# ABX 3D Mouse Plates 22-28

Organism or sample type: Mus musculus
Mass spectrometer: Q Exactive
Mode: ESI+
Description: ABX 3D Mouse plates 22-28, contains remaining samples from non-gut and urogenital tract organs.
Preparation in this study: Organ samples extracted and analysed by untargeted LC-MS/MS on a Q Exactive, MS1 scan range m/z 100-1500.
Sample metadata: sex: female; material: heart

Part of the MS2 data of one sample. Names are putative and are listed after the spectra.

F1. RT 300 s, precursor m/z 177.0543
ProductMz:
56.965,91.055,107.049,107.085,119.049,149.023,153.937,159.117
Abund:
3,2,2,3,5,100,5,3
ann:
-,-,-,-,C8H7O+ (loss of C2H2O2),C8H5O3+ (loss of C2H4),-,-
F2. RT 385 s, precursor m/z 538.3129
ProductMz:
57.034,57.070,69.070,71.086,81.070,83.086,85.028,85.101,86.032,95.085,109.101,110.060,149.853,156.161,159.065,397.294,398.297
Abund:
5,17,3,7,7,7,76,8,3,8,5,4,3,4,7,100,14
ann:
C3H5O+,C4H9+,-,C5H11+,C6H9+,C6H11+,C4H5O2+,C6H13+,-,C7H11+,C8H13+,C6H8NO+,-,-,C7H11O4+,C23H41O5+,-
F3. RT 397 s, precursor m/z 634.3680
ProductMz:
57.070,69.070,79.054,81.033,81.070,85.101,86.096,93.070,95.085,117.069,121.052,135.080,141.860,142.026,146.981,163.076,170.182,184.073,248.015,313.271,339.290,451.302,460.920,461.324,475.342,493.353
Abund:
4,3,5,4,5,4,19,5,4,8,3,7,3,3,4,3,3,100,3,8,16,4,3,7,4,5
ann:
C4H9+,-,C6H7+,-,C6H9+,C6H13+,C5H12N+,C7H9+,C7H11+,C9H9+,-,C9H11O+,-,-,-,-,-,-,-,-,C21H39O3+,C24H44NaO6+,-,-,-,-
F4. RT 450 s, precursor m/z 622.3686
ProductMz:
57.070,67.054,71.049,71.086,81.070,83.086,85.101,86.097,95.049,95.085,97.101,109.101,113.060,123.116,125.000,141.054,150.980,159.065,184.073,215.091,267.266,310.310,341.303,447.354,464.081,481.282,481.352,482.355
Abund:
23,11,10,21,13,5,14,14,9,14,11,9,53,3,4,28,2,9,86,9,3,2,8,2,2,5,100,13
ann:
C4H9+,C5H7+,C4H7O+,C5H11+,C6H9+,C6H11+,C6H13+,C5H12N+,C6H7O+,C7H11+,C7H13+,C8H13+,C6H9O2+,-,-,C7H9O3+,-,C7H11O4+,C5H15NO4P+,C10H15O5+,-,-,-,-,-,-,C28H49O6+,-

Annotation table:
F1 (177.0543): Composition C10H9O3+; not identified further.
F2 (538.3129): Composition C25H49NO9P+; not identified further. Class: Glycerophospholipids.
F3 (634.3680): Composition C29H58NNaO10P+; not identified further. This ion alone may not settle the call.
F4 (622.3686): Composition C30H57NO10P+; not identified further. Class: Glycerophospholipids.
